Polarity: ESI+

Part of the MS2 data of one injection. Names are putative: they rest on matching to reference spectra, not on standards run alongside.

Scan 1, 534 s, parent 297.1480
79.0543:12.6 = C6H7+
81.0699:26.1 = C6H9+
91.0540:15.0 = C7H7+
93.0697:54.2 = C7H9+
95.0853:37.9 = C7H11+
105.0696:17.8 = C8H9+ (C11H12O3 lost)
107.0853:28.1 = C8H11+ (C11H10O3 lost)
109.1010:24.5 = C8H13+ (C11H8O3 lost)
111.0802:23.1 = C7H11O+ (C12H10O2 lost)
117.0696:23.4 = C9H9+ (C10H12O3 lost)
119.0853:13.3 = C9H11+ (C10H10O3 lost)
121.1010:18.7
123.1165:13.7 = C9H15+ (C10H6O3 lost)
125.0595:21.2 = C7H9O2+ (C12H12O lost)
131.0853:45.5 = C10H11+ (C9H10O3 lost)
133.1008:12.8
135.1166:14.3 = C10H15+ (C9H6O3 lost)
139.0751:48.6 = C8H11O2+ (C11H10O lost)
145.1009:23.4
153.0909:15.2 = C9H13O2+ (C10H8O lost)
157.1010:14.2 = C12H13+ (C7H8O3 lost)
159.0804:23.4 = C11H11O+ (C8H10O2 lost)
159.1165:18.1
167.0851:19.3 = C13H11+ (C6H10O3 lost)
169.1008:15.0 = C13H13+ (C6H8O3 lost)
181.1008:37.9 = C14H13+ (C5H8O3 lost)
182.1087:18.4 = C14H14+•
195.1164:12.4 = C15H15+ (C4H6O3 lost)
209.0964:12.0 = C15H13O+ (C4H8O2 lost)
233.1321:12.8 = C18H17+ (CH2O2 + H2O lost)
235.1114:20.3 = C17H15O+ (C2H6O2 lost)
261.1843:28.0
279.1009:16.2
279.1367:12.6 = C19H19O2+ (H2O lost)
279.1949:19.7
297.1475:100.0 = C19H21O3+ (precursor)
Interpretation: The ion is C19H21O3+. Possibly formed in the source.

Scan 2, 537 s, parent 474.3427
79.0543:5.5 = C6H7+
81.0699:28.7 = C6H9+
83.0855:5.6 = C6H11+
89.0596:5.9
93.0698:10.4 = C7H9+
95.0854:32.9 = C7H11+
97.1011:9.5 = C7H13+
105.0698:11.4 = C8H9+
107.0854:27.1 = C8H11+
109.1011:29.7 = C8H13+
119.0853:12.9 = C9H11+
121.1010:19.5
123.1166:15.4 = C9H15+
125.0959:14.5
133.1010:22.6
135.1166:11.9 = C10H15+
137.1323:11.2 = C10H17+
145.1010:5.4
147.1166:15.3
149.1324:28.5 = C11H17+
151.1116:5.9
159.1167:6.4
161.1323:17.8 = C12H17+
163.1479:65.7 = C12H19+
165.1635:6.3
173.1322:6.0 = C13H17+
175.1480:31.6 = C13H19+
177.1635:9.1 = C13H21+
187.1479:6.9 = C14H19+
189.1635:11.1 = C14H21+
201.1635:15.1 = C15H21+
215.1794:13.9 = C16H23+
245.2260:27.3
271.2415:100.0
289.2517:44.6
307.2624:8.3 = C20H35O2+ (C5H13NO5 lost)
Interpretation: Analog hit: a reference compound | C=C1C(OC2OCC(O)C(O)C2O)CC2C(C)(C)C(O)CCC2(C)C1CCC(C)=CCO | [M+NH4]+ | delta +2.0157 | +H2. That gives C25H44O7 ([M+NH4]+). The scaffold is a hypothesis.

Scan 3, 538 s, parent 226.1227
84.9597:2.2
91.0541:100.0 = C7H7+ (C8H9NO lost)
148.0755:9.7 = C9H10NO+ (C6H6 lost)
162.0070:3.0
181.1009:10.9 = C14H13+ (CH3NO lost)
226.1225:20.7 = C15H16NO+ (precursor)
Interpretation: The ion is C15H16NO+.

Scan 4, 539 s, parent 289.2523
81.0699:54.5 = C6H9+
93.0698:29.0 = C7H9+ (C13H24O lost)
95.0854:70.1 = C7H11+ (C13H22O lost)
105.0698:29.9 = C8H9+ (C12H24O lost)
107.0854:45.8 = C8H11+ (C12H22O lost)
109.1011:57.2 = C8H13+ (C12H20O lost)
119.0854:25.4 = C9H11+ (C11H22O lost)
120.9660:41.7
121.1010:46.1
123.1166:28.9 = C9H15+ (C11H18O lost)
133.1010:29.2
135.1166:33.9 = C10H15+ (C10H18O lost)
137.1323:17.6 = C10H17+ (C10H16O lost)
145.1010:20.0
147.1166:30.6
149.1323:53.5 = C11H17+ (C9H16O lost)
159.1166:21.5
161.1324:23.2 = C12H17+ (C8H16O lost)
163.1479:88.4 = C12H19+ (C8H14O lost)
173.1322:20.5 = C13H17+ (C7H16O lost)
175.1479:42.2 = C13H19+ (C7H14O lost)
187.1479:15.9 = C14H19+ (C6H14O lost)
189.1634:18.8 = C14H21+ (C6H12O lost)
201.1635:17.9 = C15H21+ (C5H12O lost)
205.1949:15.2 = C15H25+ (C5H8O lost)
215.1792:16.7 = C16H23+ (C4H10O lost)
229.1227:16.8
229.1586:15.0
243.1374:17.4
243.1742:22.1
245.2260:41.2 = C18H29+ (C2H4O lost)
271.1326:40.6
271.1696:76.2
271.2061:17.6
271.2414:50.8 = C20H31+ (H2O lost)
289.2520:100.0 = C20H33O+ (precursor)
Interpretation: The ion is C20H33O+.

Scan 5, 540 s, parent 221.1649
85.1012:4.4 = C6H13+ (C7H8N2O lost)
94.0650:95.7 = C6H8N+ (C7H13NO lost)
95.0854:3.1
96.0442:2.6
102.1276:4.3 = C6H16N+ (C7H5NO lost)
105.0697:2.7
107.0853:2.6
109.1010:2.0
119.0853:5.3 = C9H11+ (C4H10N2O lost)
120.0442:3.4
121.1010:2.1
133.1010:3.1
137.0707:56.1 = C7H9N2O+ (C6H12 lost)
147.1166:3.6
159.1166:2.4
161.0959:2.5
161.1322:4.7 = C12H17+ (CH4N2O lost)
163.1114:2.2
175.1478:3.8
180.1381:2.1
185.1322:2.6
203.1065:2.0
203.1427:7.5
203.1792:6.8
221.1652:100.0 = C13H21N2O+ (precursor)
Interpretation: Ion C13H21N2O+, likely [M+H]+ of C13H20N2O; structure open. Class: Benzene and substituted derivatives.

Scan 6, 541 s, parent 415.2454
81.0699:11.1 = C6H9+
83.0855:31.5 = C6H11+
89.0597:2.3 = C4H9O2+
93.0698:2.2
95.0855:2.6
98.9840:52.3 = H4O4P+
99.0803:3.7 = C6H11O+
101.0959:43.8 = C6H13O+
105.0696:2.3
107.0852:2.6
109.1010:2.7
117.0907:4.5 = C6H13O2+
119.0852:2.4
121.1011:2.2
124.9996:25.4 = C2H6O4P+
142.1224:2.1
143.0102:93.8 = C2H8O5P+
145.1009:2.0
155.0102:6.5 = C3H8O5P+
169.0258:4.1 = C4H10O5P+
187.0363:3.8 = C4H12O6P+
197.0570:17.9 = C6H14O5P+
199.0726:100.0 = C6H16O5P+
215.0678:4.0 = C6H16O6P+
225.0886:7.4 = C8H18O5P+ (C10H22O3 lost)
243.0988:96.3 = C8H20O6P+ (C10H20O2 lost)
255.0987:3.3 = C9H20O6P+ (C9H20O2 lost)
297.1453:47.4 = C12H26O6P+ (C6H14O2 lost)
299.1608:27.1 = C12H28O6P+ (C6H12O2 lost)
315.1557:16.8 = C12H28O7P+ (C6H12O lost)
343.1878:19.2 = C14H32O7P+ (C4H8O lost)
397.2353:16.1 = C18H38O7P+ (H2O lost)
415.2464:22.3 = C18H40O8P+ (precursor)
Interpretation: [M+H]+ of C18H39O8P; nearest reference CCCCOCCOP(=O)(OCCOCCCC)OCCOCCC(C)O, or a close isomer.

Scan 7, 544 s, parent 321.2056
81.0700:66.2 = C6H9+
83.0855:25.4 = C6H11+
93.0698:51.5 = C7H9+
95.0854:92.0 = C7H11+
105.0698:39.0 = C8H9+
107.0854:60.5 = C8H11+
109.1011:63.2 = C8H13+
119.0854:58.6 = C9H11+
121.1011:59.9
123.0802:25.3 = C8H11O+ (C11H18O3 lost)
123.1167:31.4 = C9H15+ (C10H14O4 lost)
133.1010:61.7
135.0803:28.7 = C9H11O+ (C10H18O3 lost)
135.1167:42.8 = C10H15+ (C9H14O4 lost)
137.1323:57.5 = C10H17+ (C9H12O4 lost)
145.1011:41.7
147.1166:50.3
149.0960:35.1 = C10H13O+ (C9H16O3 lost)
149.1325:24.6 = C11H17+ (C8H12O4 lost)
155.1428:39.5 = C10H19O+ (C9H10O3 lost)
157.1009:25.2 = C12H13+ (C7H16O4 lost)
159.1167:43.5
161.1323:26.5 = C12H17+ (C7H12O4 lost)
171.1166:47.3 = C13H15+ (C6H14O4 lost)
173.1325:38.3 = C13H17+ (C6H12O4 lost)
175.1115:25.4 = C12H15O+ (C7H14O3 lost)
187.1478:25.8 = C14H19+ (C5H10O4 lost)
189.1272:41.8 = C13H17O+ (C6H12O3 lost)
199.1480:27.3 = C15H19+ (C4H10O4 lost)
257.1896:80.2 = C18H25O+ (CH2O2 + H2O lost)
275.1997:92.5 = C18H27O2+ (CH2O2 lost)
285.1844:52.5 = C19H25O2+ (2 H2O lost)
285.2203:27.4
303.1946:88.1 = C19H27O3+ (H2O lost)
303.2308:47.1
321.2038:100.0 = C19H29O4+ (precursor)
Interpretation: The ion is C19H29O4+.

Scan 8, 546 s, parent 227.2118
81.0699:2.2 = C6H9+ (C7H18N2O lost)
83.0855:5.1 = C6H11+ (C7H16N2O lost)
85.1011:4.5 = C6H13+ (C7H14N2O lost)
93.0699:2.1 = C7H9+ (C6H18N2O lost)
95.0854:2.9 = C7H11+ (C6H16N2O lost)
99.0441:1.5
100.1119:23.2 = C6H14N+ (C7H13NO lost)
102.1276:18.3 = C6H16N+ (C7H11NO lost)
107.0854:3.2 = C8H11+ (C5H16N2O lost)
109.1011:2.5 = C8H13+ (C5H14N2O lost)
121.1010:3.7
123.0802:1.2 = C8H11O+ (C5H16N2 lost)
133.1010:1.5
135.0803:1.2
135.1166:2.0 = C10H15+ (C3H12N2O lost)
143.0856:1.2
143.1177:6.3 = C7H15N2O+ (C6H12 lost)
145.1009:1.5
145.1333:4.5 = C7H17N2O+ (C6H10 lost)
149.0960:1.4
149.1320:2.0 = C11H17+ (C2H10N2O lost)
153.0909:1.4
157.1011:1.5
163.1115:1.1
163.1479:1.5 = C12H19+ (CH8N2O lost)
167.1063:1.2
167.1431:1.5 = C11H19O+ (C2H8N2 lost)
171.1163:1.5
181.1210:1.3
181.1582:1.4 = C12H21O+ (CH6N2 lost)
185.1321:1.2
191.1065:1.6
209.0626:1.6
209.1167:1.3
209.1521:3.2
227.2115:100.0 = C13H27N2O+ (precursor)
Interpretation: Ion C13H27N2O+, likely [M+H]+ of C13H26N2O; structure open.

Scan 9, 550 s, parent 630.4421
103.0752:14.1 = C5H11O2+
115.0751:3.2
117.0908:12.0 = C6H13O2+
131.0700:100.0 = C6H11O3+
175.1326:5.1 = C9H19O3+
189.1118:6.3 = C9H17O4+
247.1534:2.1
Interpretation: Ion C30H64NO12+, likely [M+NH4]+ of C30H60O12; structure open.
Structure candidates for C30H60O12 [M+NH4]+, most likely first: CC(O)COC(C)COC(C)COC(C)COC(C)COC(C)COC(C)COC(C)COC(C)COC(C)C(=O)O (in silico), p=0.09; CC(O)COC(C)COC(C)COC(C)COC(C)COC(C)COC(C)COC(C)COC(C)COCCC(=O)O, p=0.06; other, p=0.85

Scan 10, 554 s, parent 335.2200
81.0699:35.5
85.0648:17.8
93.0697:28.3
95.0854:47.5
105.0697:27.2 = C8H9+
107.0854:48.0 = C8H11+
109.0646:18.9
109.1010:44.4 = C8H13+
119.0853:33.4 = C9H11+
121.1009:32.3
123.0802:20.7 = C8H11O+
123.1165:21.6 = C9H15+
125.0959:22.9 = C8H13O+
133.1009:38.6
135.0802:18.0
135.1165:31.5 = C10H15+
145.1010:29.6
147.1166:35.3
149.0960:20.2
151.1115:27.8 = C10H15O+ (C10H16O3 lost)
157.1009:21.2 = C12H13+ (C8H18O4 lost)
159.1167:34.4
161.1324:19.8 = C12H17+ (C8H14O4 lost)
171.1166:19.8 = C13H15+ (C7H16O4 lost)
173.1321:27.7 = C13H17+ (C7H14O4 lost)
175.1116:18.2
243.2102:21.3 = C18H27+ (C2H4O4 lost)
253.1946:28.0 = C19H25+ (CH6O4 lost)
271.2047:100.0 = C19H27O+ (CH2O2 + H2O lost)
289.2152:31.9 = C19H29O2+ (CH2O2 lost)
299.1997:49.9 = C20H27O2+ (2 H2O lost)
300.1682:20.1
317.1734:19.3
317.2103:66.3 = C20H29O3+ (H2O lost)
318.1791:21.9
335.2189:88.2 = C20H31O4+ (precursor)
Interpretation: [M+H]+ of C20H30O4; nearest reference C(=O)(O)C1(C)CCCC2(C)C(=O)C3(CCC12)CC(C)(C=C)CC3O, or a close isomer.

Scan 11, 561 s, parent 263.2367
81.0699:4.7 = C6H9+ (C12H22O lost)
83.0855:2.5
93.0697:2.5
95.0853:8.1 = C7H11+ (C11H20O lost)
99.0803:2.2
105.0697:2.3
107.0853:5.4 = C8H11+ (C10H20O lost)
109.1010:8.1 = C8H13+ (C10H18O lost)
119.0853:3.8
121.1009:7.7
123.1165:7.6 = C9H15+ (C9H16O lost)
133.1009:3.1
135.1165:7.0 = C10H15+ (C8H16O lost)
137.1322:5.9 = C10H17+ (C8H14O lost)
147.1165:3.5
149.1322:7.8 = C11H17+ (C7H14O lost)
161.1322:5.3 = C12H17+ (C6H14O lost)
163.1478:6.3 = C12H19+ (C6H12O lost)
175.1478:12.4 = C13H19+ (C5H12O lost)
189.1634:11.2 = C14H21+ (C4H10O lost)
203.1791:2.4
245.2258:100.0 = C18H29+ (H2O lost)
Interpretation: The ion is C18H31O+.

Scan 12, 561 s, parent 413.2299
81.0699:2.8
83.0855:23.6 = C6H11+
89.0596:5.0 = C4H9O2+
93.0699:2.0
95.0853:3.3
98.9840:39.2 = H4O4P+
101.0960:27.6 = C6H13O+
105.0697:2.2
107.0853:2.4
109.1011:2.9
115.0752:10.8 = C6H11O2+
121.1009:2.6
124.9996:15.8 = C2H6O4P+
133.1008:2.0
143.0102:47.8 = C2H8O5P+
145.1219:2.1
169.0258:3.9
187.0362:5.2 = C4H12O6P+
199.0726:26.0 = C6H16O5P+
225.0885:3.0
243.0988:100.0 = C8H20O6P+ (C10H18O2 lost)
299.1609:8.4 = C12H28O6P+ (C6H10O2 lost)
343.1876:39.4 = C14H32O7P+ (C4H6O lost)
395.2186:2.2
413.2295:5.7 = C18H38O8P+ (precursor)
Interpretation: Ion C18H38O8P+, likely [M+H]+ of C18H37O8P; structure open. Class: Organic phosphoric acids and derivatives.
Structure candidates for C18H37O8P [M+H]+, most likely first: bis(2-butoxyethyl) 2-(4-oxobutoxy)ethyl phosphate, CCCCOCCOP(=O)(OCCOCCCC)OCCOCCCC=O, p=0.07; CCCCOCCOP(=O)(OCCOCCCC)OCCOCCC(C)=O (in silico), p=0.07; other, p=0.86

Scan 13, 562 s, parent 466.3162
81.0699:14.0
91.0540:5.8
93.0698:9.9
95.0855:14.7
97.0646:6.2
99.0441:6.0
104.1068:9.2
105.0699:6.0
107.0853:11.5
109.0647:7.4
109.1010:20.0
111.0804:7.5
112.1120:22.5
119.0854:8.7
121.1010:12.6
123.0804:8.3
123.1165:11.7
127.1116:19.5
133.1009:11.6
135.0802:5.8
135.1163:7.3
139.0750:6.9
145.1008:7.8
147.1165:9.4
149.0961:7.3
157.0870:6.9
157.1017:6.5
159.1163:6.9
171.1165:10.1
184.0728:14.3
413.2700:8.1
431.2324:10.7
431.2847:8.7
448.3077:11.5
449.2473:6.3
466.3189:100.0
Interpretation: Unassigned.

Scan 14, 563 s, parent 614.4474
87.0440:2.4
87.0804:2.2
97.0647:22.0 = C6H9O+
99.0803:3.6
101.0960:3.0
115.0752:100.0 = C6H11O2+
117.0908:36.6 = C6H13O2+
173.1171:4.5 = C9H17O3+
175.1327:15.0 = C9H19O3+
233.1744:6.0 = C12H25O4+
447.3463:2.8
Interpretation: Ion C30H64NO11+, likely [M+NH4]+ of C30H60O11; structure open.
Structure candidates for C30H60O11 [M+NH4]+, most likely first: CC(O)COC(C)COC(C)COC(C)COC(C)COC(C)COC(C)COC(C)COC(C)COCC1CO1 (in silico), p=0.14; CC(CO)OCC(C)OCC(C)OCC(C)OCC(C)OCC(C)OCC(C)OCC(C)OCC(C)OCC1CO1 (in silico), p=0.03; other, p=0.83

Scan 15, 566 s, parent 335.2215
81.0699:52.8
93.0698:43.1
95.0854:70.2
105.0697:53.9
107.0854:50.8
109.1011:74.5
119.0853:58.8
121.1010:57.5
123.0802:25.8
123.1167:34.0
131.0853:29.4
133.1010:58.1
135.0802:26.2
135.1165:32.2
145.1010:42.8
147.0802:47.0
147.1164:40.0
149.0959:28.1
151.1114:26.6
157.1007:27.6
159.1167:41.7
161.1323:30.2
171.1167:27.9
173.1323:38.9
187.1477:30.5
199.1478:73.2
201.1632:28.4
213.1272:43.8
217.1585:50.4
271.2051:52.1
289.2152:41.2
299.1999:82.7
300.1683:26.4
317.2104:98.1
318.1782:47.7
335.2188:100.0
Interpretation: Unassigned.

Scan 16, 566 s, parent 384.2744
81.0699:16.6 = C6H9+
93.0697:12.2 = C7H9+
95.0853:24.6 = C7H11+
105.0698:11.0 = C8H9+
107.0853:18.9 = C8H11+
109.1010:19.3 = C8H13+
113.0595:13.8 = C6H9O2+
119.0853:18.3 = C9H11+
121.1010:17.6
123.0801:11.0 = C8H11O+
123.1167:14.2 = C9H15+
131.0701:11.0 = C6H11O3+
133.1009:34.8
135.1166:13.9 = C10H15+
145.1010:25.4
147.1165:15.3
157.1010:11.2 = C12H13+
159.1166:17.1
171.1163:13.2 = C13H15+
173.1321:15.6 = C13H17+
187.1478:100.0 = C14H19+ (C7H19NO5 lost)
189.1633:11.2 = C14H21+ (C7H17NO5 lost)
199.1478:71.4 = C15H19+ (C6H19NO5 lost)
217.1585:72.5
227.1792:17.3
239.1792:30.2 = C18H23+ (C3H15NO5 lost)
257.1894:18.6 = C18H25O+ (C3H13NO4 lost)
281.1924:10.7
299.1994:38.8 = C20H27O2+ (CH11NO3 lost)
303.2311:28.2 = C20H31O2+ (CH7NO3 lost)
313.2152:18.5 = C21H29O2+ (H9NO3 lost)
317.2105:15.8 = C20H29O3+ (CH9NO2 lost)
331.2263:41.4 = C21H31O3+ (2 H2O + NH3 lost)
349.1965:16.8
349.2366:53.3 = C21H33O4+ (H2O + NH3 lost)
366.2087:14.1
Interpretation: Ion C21H38NO5+, likely [M+NH4]+ of C21H34O5; structure open.

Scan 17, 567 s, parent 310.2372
81.0699:14.1 = C6H9+
93.0697:8.6 = C7H9+
95.0854:18.2 = C7H11+
105.0697:9.7 = C8H9+
107.0854:16.9 = C8H11+
109.1010:17.2 = C8H13+
119.0854:11.7 = C9H11+ (C9H21NO3 lost)
121.1010:15.7
123.1166:12.4 = C9H15+ (C9H17NO3 lost)
133.1009:10.0
135.1166:10.2 = C10H15+ (C8H17NO3 lost)
145.1009:11.6
147.1165:10.4
149.0960:11.5 = C10H13O+ (C8H19NO2 lost)
159.1166:21.4
173.1323:18.8
187.1479:13.6
191.1066:15.3
205.1219:25.7
229.1947:87.3 = C17H25+ (CH7NO3 lost)
233.1533:18.6 = C15H21O2+ (C3H11NO lost)
247.1690:14.4 = C16H23O2+ (C2H9NO lost)
247.2053:11.0 = C17H27O+ (CH5NO2 lost)
257.1898:15.1 = C18H25O+ (2 H2O + NH3 lost)
265.1795:21.7 = C16H25O3+ (C2H7N lost)
268.1690:21.3
269.1641:75.7
274.1876:10.5
275.1644:17.6
275.1998:100.0 = C18H27O2+ (H2O + NH3 lost)
292.0981:9.7
292.1355:10.5
292.1979:10.6
292.2282:13.2
293.1740:27.6
293.2101:18.4 = C18H29O3+ (NH3 lost)
Interpretation: Ion C18H32NO3+, likely [M+NH4]+ of C18H28O3; structure open.

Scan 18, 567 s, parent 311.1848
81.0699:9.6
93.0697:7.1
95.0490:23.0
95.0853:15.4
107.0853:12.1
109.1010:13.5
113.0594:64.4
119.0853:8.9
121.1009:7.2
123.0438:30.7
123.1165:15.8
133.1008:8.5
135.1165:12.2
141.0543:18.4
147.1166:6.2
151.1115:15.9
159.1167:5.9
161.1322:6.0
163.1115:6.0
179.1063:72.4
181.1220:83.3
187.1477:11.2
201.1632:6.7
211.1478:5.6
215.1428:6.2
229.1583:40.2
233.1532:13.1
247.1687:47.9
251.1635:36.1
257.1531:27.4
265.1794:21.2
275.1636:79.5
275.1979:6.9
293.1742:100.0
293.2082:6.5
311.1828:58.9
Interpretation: No annotation.
